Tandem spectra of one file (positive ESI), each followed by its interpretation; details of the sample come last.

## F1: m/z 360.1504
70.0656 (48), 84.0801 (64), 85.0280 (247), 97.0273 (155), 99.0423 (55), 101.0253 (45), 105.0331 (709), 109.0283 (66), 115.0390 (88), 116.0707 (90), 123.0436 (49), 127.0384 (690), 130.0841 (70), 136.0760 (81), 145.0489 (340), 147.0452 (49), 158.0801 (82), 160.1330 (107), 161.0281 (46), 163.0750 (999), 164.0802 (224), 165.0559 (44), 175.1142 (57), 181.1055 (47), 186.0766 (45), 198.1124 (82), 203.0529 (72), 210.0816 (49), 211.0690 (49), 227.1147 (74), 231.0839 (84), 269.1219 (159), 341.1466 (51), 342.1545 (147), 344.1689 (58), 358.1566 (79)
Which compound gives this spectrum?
Ion C12H26NO11+, likely [M+NH4]+ of C12H22O11; structure open. RT = 21 s.
Ranked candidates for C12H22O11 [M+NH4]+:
Kojibiose, O=CC(OC1OC(CO)C(O)C(O)C1O)C(O)C(O)C(O)CO: 0.06
Palatinose, O=C(CO)C(O)C(O)C(O)COC1OC(CO)C(O)C(O)C1O: 0.05
none of these: 0.89
Peaks:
85.0280 C4H5O2+
97.0273 C5H5O2+
99.0423 C5H7O2+
105.0331 C7H5O+
109.0283 C6H5O2+
115.0390 C5H7O3+
123.0436 C7H7O2+
127.0384 C6H7O3+
145.0489 C6H9O4+
147.0452 C9H7O2+
158.0801 C7H12NO3+
160.1330 C8H18NO2+
163.0750 C10H11O2+
165.0559 C9H9O3+
181.1055 C7H17O5+
186.0766 C8H12NO4+
198.1124 C10H16NO3+
227.1147 C8H19O7+
231.0839 C10H15O6+
269.1219 C10H21O8+ loss of C2H5NO3

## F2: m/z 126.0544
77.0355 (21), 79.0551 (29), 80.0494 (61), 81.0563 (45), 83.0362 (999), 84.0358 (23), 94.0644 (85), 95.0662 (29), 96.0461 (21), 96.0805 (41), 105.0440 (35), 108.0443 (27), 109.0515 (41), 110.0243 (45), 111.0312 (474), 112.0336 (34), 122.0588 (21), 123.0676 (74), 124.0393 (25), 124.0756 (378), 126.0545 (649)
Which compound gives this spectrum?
Ion C6H8NO2+, likely [M+H]+ of C6H7NO2; structure open. RT = 24 s.
Peaks:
80.0494 C5H6N+ loss of CH2O2
110.0243 C5H4NO2+ loss of CH4
126.0545 precursor

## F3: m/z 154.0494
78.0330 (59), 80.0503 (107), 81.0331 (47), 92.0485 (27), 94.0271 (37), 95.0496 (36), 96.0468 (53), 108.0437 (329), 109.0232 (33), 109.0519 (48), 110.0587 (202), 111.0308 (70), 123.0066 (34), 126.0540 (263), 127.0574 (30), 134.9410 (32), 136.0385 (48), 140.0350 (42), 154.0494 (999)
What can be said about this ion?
Ion C7H8NO3+, likely [M+H]+ of C7H7NO3; structure open. Class: Pyridines and derivatives. RT = 34 s.
Ranked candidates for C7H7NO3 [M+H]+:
1-Methyl-6-oxo-1,6-dihydropyridine-3-carboxylic acid, Cn1cc(C(=O)O)ccc1=O: 0.18
none of these: 0.82
Peaks:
78.0330 C5H4N+ loss of C2H4O3
80.0503 C5H6N+ loss of C2H2O3
81.0331 C5H5O+ loss of C2H3NO2
92.0485 C6H6N+ loss of CH2O3
94.0271 C5H4NO+ loss of C2H4O2
95.0496 C6H7O+ loss of CHNO2
108.0437 C6H6NO+ loss of CH2O2
110.0587 C6H8NO+ loss of CO2
126.0540 C6H8NO2+ loss of CO
136.0385 C7H6NO2+ loss of H2O
140.0350 C6H6NO3+ loss of CH2
154.0494 precursor

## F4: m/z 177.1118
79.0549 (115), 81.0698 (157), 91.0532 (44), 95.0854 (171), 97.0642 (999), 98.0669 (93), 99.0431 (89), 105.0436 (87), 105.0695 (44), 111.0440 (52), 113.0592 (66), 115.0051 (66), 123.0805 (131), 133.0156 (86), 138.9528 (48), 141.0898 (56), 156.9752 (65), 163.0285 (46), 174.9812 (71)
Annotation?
Ion C8H17O4+, likely [M+H]+ of C8H16O4; structure open. RT = 44 s.
Ranked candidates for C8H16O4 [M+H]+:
CC(O)C1(O)CCC(O)OC1C (in silico): 0.14
2,4,6-trimethyloxane-3,4,5-triol, CC1OC(C)C(O)C(C)(O)C1O: 0.10
none of these: 0.76
Peaks:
79.0549 C6H7+ loss of C2H10O4
81.0698 C6H9+ loss of C2H8O4
91.0532 C7H7+ loss of CH10O4
95.0854 C7H11+ loss of CH6O4
97.0642 C6H9O+ loss of C2H8O3
99.0431 C5H7O2+ loss of C3H10O2
105.0695 C8H9+ loss of H8O4
111.0440 C6H7O2+ loss of C2H10O2
113.0592 C6H9O2+ loss of C2H8O2
123.0805 C8H11O+ loss of 3 H2O
141.0898 C8H13O2+ loss of 2 H2O

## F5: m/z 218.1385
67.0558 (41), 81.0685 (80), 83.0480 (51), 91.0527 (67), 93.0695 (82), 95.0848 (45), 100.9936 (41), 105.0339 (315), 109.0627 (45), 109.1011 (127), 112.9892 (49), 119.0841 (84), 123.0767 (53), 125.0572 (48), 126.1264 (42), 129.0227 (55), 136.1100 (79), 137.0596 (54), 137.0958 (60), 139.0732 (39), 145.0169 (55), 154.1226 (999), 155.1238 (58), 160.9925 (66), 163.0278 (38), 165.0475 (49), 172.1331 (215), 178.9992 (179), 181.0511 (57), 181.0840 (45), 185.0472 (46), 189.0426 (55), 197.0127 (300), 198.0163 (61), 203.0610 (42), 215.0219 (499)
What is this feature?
The ion is C10H20NO4+. RT = 71 s.
Peaks:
67.0558 C5H7+
81.0685 C6H9+
83.0480 C5H7O+
91.0527 C7H7+
93.0695 C7H9+
95.0848 C7H11+
105.0339 C7H5O+
109.1011 C8H13+
119.0841 C9H11+ loss of CH9NO4
126.1264 C8H16N+ loss of C2H4O4
137.0596 C8H9O2+ loss of C2H11NO2
137.0958 C9H13O+ loss of CH7NO3
154.1226 C9H16NO+ loss of CH2O2 + H2O
172.1331 C9H18NO2+ loss of CH2O2

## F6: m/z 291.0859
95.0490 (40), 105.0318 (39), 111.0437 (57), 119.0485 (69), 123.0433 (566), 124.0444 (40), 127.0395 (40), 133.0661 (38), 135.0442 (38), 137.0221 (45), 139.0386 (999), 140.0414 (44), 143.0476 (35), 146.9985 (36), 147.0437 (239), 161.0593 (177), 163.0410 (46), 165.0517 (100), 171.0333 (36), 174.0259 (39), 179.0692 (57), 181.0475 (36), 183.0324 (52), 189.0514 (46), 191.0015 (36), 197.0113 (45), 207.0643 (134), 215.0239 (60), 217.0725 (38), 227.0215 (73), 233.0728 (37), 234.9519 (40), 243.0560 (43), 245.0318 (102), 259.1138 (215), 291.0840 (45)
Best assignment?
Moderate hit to epicatechin, c1c(O)cc2c(c1O)CC(O)C(c1ccc(O)c(O)c1)O2; C15H14O6 as [M+H]+. The formula is firmer than the structure. Ambiguous: 3`,4,4`,5,7-Pentahydroxyflavan (Oc1cc(O)c2c(c1)OC(c1ccc(O)c(O)c1)CC2O) fits too. Belongs to Flavonoids. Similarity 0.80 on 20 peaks. RT = 83 s.
Peaks:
111.0437 C6H7O2+
119.0485 C8H7O+
123.0433 C7H7O2+
127.0395 C6H7O3+
133.0661 C9H9O+
135.0442 C8H7O2+
137.0221 C7H5O3+
139.0386 C7H7O3+
143.0476 C10H7O+
147.0437 C9H7O2+
161.0593 C10H9O2+
163.0410 C9H7O3+
179.0692 C10H11O3+
207.0643 C11H11O4+ loss of C4H4O2
291.0840 precursor

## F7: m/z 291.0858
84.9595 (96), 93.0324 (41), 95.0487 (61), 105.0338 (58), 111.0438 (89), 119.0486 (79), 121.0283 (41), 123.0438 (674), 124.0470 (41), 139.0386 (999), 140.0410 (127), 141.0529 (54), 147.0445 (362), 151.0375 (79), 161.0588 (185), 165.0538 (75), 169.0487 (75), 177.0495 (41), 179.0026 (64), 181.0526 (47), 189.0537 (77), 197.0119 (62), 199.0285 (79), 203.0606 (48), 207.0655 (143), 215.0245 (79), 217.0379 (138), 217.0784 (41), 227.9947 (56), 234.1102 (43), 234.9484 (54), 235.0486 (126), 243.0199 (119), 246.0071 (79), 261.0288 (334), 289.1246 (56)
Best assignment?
C15H14O6, [M+H]+: epicatechin or an isomer (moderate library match). Oc1cc(O)c2c(c1)OC(c1ccc(O)c(O)c1)C(O)C2 Ambiguous: 3`,4,4`,5,7-Pentahydroxyflavan (Oc1cc(O)c2c(c1)OC(c1ccc(O)c(O)c1)CC2O) fits too. (Phenylpropanoids and polyketides > Flavonoids). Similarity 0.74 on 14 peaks. RT = 109 s.
Peaks:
95.0487 C6H7O+
119.0486 C8H7O+
123.0438 C7H7O2+
139.0386 C7H7O3+
147.0445 C9H7O2+
151.0375 C8H7O3+
161.0588 C10H9O2+
165.0538 C9H9O3+
169.0487 C8H9O4+
189.0537 C11H9O3+
207.0655 C11H11O4+ loss of C4H4O2

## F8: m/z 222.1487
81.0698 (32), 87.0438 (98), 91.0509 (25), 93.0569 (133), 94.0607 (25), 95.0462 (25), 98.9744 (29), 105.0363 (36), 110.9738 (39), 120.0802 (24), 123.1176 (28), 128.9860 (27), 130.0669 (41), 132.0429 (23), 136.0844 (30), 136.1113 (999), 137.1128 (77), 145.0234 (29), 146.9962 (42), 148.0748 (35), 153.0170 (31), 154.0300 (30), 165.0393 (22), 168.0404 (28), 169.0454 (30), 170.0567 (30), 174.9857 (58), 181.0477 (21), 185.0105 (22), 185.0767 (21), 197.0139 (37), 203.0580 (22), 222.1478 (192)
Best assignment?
The ion is C13H20NO2+. RT = 134 s.
Peaks:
87.0438 C4H7O2+
136.1113 C9H14N+ loss of C4H6O2
222.1478 precursor

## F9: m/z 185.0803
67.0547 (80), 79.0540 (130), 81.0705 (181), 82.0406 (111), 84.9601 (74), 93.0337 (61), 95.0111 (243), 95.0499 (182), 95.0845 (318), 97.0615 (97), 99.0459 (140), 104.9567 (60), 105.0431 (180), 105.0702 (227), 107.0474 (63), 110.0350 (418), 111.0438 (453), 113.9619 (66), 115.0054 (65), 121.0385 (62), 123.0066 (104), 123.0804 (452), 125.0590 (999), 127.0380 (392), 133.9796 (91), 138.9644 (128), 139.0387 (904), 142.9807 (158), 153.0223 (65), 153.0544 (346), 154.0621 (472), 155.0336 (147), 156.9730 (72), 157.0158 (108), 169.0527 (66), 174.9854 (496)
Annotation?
Ion C9H13O4+, likely [M+H]+ of C9H12O4; structure open. Class: Phenols. RT = 138 s.
Ranked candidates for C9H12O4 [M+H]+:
3,4,5-Trimethoxyphenol, COc1cc(O)cc(OC)c1OC: 0.35
2,4,5-trimethoxyphenol, COc1cc(OC)c(OC)cc1O: 0.06
2,3,5-trimethoxyphenol, COc1cc(O)c(OC)c(OC)c1: 0.06
none of these: 0.53
Peaks:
67.0547 C5H7+
79.0540 C6H7+
81.0705 C6H9+
93.0337 C6H5O+ loss of C3H8O3
95.0111 C5H3O2+ loss of C4H10O2
95.0499 C6H7O+ loss of C3H6O3
95.0845 C7H11+ loss of C2H2O4
99.0459 C5H7O2+ loss of C4H6O2
105.0702 C8H9+ loss of CH4O4
107.0474 C7H7O+ loss of C2H6O3
111.0438 C6H7O2+ loss of C3H6O2
123.0804 C8H11O+ loss of CH2O3
125.0590 C7H9O2+ loss of C2H4O2
127.0380 C6H7O3+ loss of C3H6O
139.0387 C7H7O3+ loss of C2H6O
153.0544 C8H9O3+ loss of CH4O
155.0336 C7H7O4+ loss of C2H6

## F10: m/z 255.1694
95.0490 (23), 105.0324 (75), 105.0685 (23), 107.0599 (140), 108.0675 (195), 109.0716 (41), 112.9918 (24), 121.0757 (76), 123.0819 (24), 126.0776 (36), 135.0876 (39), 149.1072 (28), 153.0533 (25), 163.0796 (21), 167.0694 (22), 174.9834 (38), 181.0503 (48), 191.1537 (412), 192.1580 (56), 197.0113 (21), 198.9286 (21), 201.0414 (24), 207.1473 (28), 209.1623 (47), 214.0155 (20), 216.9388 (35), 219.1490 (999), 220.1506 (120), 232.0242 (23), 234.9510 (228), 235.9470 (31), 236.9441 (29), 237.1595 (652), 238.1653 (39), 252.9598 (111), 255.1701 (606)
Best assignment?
Ion C13H23N2O3+, likely [M+H]+ of C13H22N2O3; structure open. Class: Hydroxy acids and derivatives. RT = 147 s.
Peaks:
105.0324 C7H5O+
107.0599 C6H7N2+
108.0675 C3H10NO3+
121.0757 C7H9N2+
191.1537 C12H19N2+ loss of CH2O2 + H2O
219.1490 C13H19N2O+ loss of 2 H2O
237.1595 C13H21N2O2+ loss of H2O
255.1701 precursor

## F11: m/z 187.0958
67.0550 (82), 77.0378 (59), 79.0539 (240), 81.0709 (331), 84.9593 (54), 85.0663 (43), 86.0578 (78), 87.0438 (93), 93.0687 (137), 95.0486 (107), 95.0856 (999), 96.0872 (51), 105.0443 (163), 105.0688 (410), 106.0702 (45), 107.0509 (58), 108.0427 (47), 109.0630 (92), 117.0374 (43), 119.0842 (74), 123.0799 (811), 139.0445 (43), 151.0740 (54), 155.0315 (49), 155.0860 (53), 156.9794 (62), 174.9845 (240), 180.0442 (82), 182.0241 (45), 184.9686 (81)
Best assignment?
Ion C9H15O4+, likely [M+H]+ of C9H14O4; structure open. RT = 156 s.
Peaks:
67.0550 C5H7+
77.0378 C6H5+
79.0539 C6H7+
81.0709 C6H9+
85.0663 C5H9O+
87.0438 C4H7O2+
93.0687 C7H9+ loss of C2H6O4
95.0486 C6H7O+ loss of C3H8O3
95.0856 C7H11+ loss of C2H4O4
105.0688 C8H9+ loss of CH6O4
107.0509 C7H7O+ loss of C2H8O3
123.0799 C8H11O+ loss of CH2O2 + H2O
151.0740 C9H11O2+ loss of 2 H2O

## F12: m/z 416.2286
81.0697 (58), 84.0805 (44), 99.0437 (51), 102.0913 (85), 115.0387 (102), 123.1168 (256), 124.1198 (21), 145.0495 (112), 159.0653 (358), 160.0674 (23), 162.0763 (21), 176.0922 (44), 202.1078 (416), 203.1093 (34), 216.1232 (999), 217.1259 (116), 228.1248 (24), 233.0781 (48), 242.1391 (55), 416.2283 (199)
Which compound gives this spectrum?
Ion C20H34NO8+, likely [M+H]+ of C20H33NO8; structure open. RT = 176 s.
Ranked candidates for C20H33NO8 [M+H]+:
COC(=O)CCC(=O)OCCN1C(C)(C)CC(OC(=O)CCC(=O)O)CC1(C)C (in silico): 0.17
none of these: 0.83
Peaks:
81.0697 C6H9+
84.0805 C5H10N+
99.0437 C5H7O2+
102.0913 C5H12NO+
115.0387 C5H7O3+
123.1168 C9H15+
145.0495 C6H9O4+
159.0653 C7H11O4+
176.0922 C7H14NO4+
202.1078 C9H16NO4+
216.1232 C10H18NO4+
242.1391 C12H20NO4+
416.2283 precursor

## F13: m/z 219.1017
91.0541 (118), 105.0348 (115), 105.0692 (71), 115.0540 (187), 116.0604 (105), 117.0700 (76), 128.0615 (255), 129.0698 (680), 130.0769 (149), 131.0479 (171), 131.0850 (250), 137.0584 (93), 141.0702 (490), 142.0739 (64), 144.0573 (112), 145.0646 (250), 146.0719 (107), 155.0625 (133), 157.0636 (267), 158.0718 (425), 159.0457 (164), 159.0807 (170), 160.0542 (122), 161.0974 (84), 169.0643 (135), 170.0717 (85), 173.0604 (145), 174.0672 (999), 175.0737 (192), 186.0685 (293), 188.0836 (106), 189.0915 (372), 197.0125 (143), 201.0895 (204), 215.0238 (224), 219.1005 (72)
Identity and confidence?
The ion is C13H15O3+. RT = 189 s.
Peaks:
91.0541 C7H7+
105.0348 C7H5O+
105.0692 C8H9+
115.0540 C9H7+
117.0700 C9H9+
129.0698 C10H9+ loss of C3H6O3
131.0479 C9H7O+ loss of C4H8O2
131.0850 C10H11+ loss of C3H4O3
137.0584 C8H9O2+ loss of C5H6O
141.0702 C11H9+ loss of C2H6O3
145.0646 C10H9O+ loss of C3H6O2
157.0636 C11H9O+ loss of C2H6O2
159.0457 C10H7O2+ loss of C3H8O
159.0807 C11H11O+ loss of C2H4O2
161.0974 C11H13O+ loss of C2H2O2
169.0643 C12H9O+ loss of CH6O2
173.0604 C11H9O2+ loss of C2H6O
175.0737 C11H11O2+ loss of C2H4O
189.0915 C12H13O2+ loss of CH2O
201.0895 C13H13O2+ loss of H2O
219.1005 precursor

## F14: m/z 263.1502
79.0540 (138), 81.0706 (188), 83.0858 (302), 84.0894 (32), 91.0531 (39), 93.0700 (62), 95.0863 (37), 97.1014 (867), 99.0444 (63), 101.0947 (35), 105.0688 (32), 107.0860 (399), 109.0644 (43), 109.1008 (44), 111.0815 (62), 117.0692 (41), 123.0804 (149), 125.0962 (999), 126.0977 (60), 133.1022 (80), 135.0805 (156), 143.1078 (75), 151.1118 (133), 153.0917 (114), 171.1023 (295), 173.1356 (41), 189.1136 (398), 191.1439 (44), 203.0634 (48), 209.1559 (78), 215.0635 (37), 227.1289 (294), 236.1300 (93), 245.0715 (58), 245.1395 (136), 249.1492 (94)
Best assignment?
Tentative: MG 9:1;O2 (C12H22O6, [M+H]+). Class: monoacylglycerol. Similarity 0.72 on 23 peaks. RT = 206 s.
Peaks:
79.0540 C6H7+
81.0706 C6H9+
83.0858 C6H11+
91.0531 C7H7+
93.0700 C7H9+
95.0863 C7H11+
97.1014 C7H13+
107.0860 C8H11+
109.1008 C8H13+
111.0815 C7H11O+
117.0692 C9H9+
125.0962 C8H13O+
135.0805 C9H11O+
143.1078 C8H15O2+
153.0917 C9H13O2+
171.1023 C9H15O3+ loss of C3H8O3
189.1136 C9H17O4+ loss of C3H6O2
227.1289 C12H19O4+ loss of 2 H2O
245.1395 C12H21O5+ loss of H2O

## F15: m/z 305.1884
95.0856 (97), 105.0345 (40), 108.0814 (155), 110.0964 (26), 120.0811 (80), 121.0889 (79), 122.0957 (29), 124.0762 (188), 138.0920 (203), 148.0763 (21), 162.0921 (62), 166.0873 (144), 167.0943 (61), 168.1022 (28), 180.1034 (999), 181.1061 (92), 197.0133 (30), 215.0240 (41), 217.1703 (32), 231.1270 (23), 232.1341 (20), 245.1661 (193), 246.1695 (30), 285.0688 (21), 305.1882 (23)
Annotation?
The ion is C17H25N2O3+. RT = 220 s.
Peaks:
95.0856 C7H11+
105.0345 C7H5O+
108.0814 C7H10N+
120.0811 C8H10N+
124.0762 C7H10NO+
138.0920 C8H12NO+
162.0921 C10H12NO+
166.0873 C9H12NO2+
180.1034 C10H14NO2+
245.1661 C15H21N2O+ loss of C2H4O2
305.1882 precursor

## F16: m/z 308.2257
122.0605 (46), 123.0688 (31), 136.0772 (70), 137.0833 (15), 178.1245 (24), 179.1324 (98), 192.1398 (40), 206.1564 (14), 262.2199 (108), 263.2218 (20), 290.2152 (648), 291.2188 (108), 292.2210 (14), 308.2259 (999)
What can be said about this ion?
Ion C18H30NO3+, likely [M+H]+ of C18H29NO3; structure open. Class: Pyridines and derivatives. RT = 253 s.
Peaks:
122.0605 C7H8NO+
136.0772 C8H10NO+
192.1398 C12H18NO+
262.2199 C17H28NO+ loss of CH2O2
290.2152 C18H28NO2+ loss of H2O
308.2259 precursor

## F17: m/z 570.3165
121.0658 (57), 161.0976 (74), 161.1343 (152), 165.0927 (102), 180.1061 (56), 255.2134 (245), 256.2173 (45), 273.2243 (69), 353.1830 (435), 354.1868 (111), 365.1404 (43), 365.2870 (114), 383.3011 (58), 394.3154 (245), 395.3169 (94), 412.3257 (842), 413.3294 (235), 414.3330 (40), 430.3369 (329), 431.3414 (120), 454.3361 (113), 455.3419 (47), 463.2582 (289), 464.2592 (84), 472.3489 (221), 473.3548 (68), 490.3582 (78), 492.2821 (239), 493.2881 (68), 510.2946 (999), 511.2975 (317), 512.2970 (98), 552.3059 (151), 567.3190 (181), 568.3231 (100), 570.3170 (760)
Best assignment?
Ion C29H48NO8S+, likely [M+H]+ of C29H47NO8S; structure open. Class: Steroids and steroid derivatives. RT = 253 s.
Peaks:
121.0658 C8H9O+
161.0976 C11H13O+
180.1061 C7H18NO2S+
365.1404 C19H25O5S+
383.3011 C23H43O2S+
454.3361 C26H48NO3S+
490.3582 C29H48NO5+ loss of SO3
492.2821 C27H42NO5S+ loss of C2H6O3
510.2946 C27H44NO6S+ loss of C2H4O2
552.3059 C29H46NO7S+ loss of H2O
570.3170 precursor

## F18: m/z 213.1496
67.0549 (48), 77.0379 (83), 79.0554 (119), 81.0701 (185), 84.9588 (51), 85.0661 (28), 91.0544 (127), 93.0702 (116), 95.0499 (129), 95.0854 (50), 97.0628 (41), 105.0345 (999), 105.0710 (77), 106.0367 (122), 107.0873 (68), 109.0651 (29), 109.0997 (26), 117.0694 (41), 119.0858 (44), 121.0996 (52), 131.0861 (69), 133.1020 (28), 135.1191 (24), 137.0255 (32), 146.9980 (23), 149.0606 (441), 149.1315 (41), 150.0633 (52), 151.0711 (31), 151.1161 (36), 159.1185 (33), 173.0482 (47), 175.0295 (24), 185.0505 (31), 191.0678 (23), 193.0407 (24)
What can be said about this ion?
The ion is C12H21O3+. RT = 281 s.
Peaks:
67.0549 C5H7+
77.0379 C6H5+
79.0554 C6H7+
81.0701 C6H9+
91.0544 C7H7+
93.0702 C7H9+
95.0499 C6H7O+
95.0854 C7H11+
105.0345 C7H5O+
105.0710 C8H9+
107.0873 C8H11+
117.0694 C9H9+ loss of C3H12O3
119.0858 C9H11+ loss of C3H10O3
121.0996 C9H13+ loss of C3H8O3
131.0861 C10H11+ loss of C2H10O3
149.1315 C11H17+ loss of CH2O2 + H2O

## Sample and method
Source: Homo sapiens
Instrument: impact
This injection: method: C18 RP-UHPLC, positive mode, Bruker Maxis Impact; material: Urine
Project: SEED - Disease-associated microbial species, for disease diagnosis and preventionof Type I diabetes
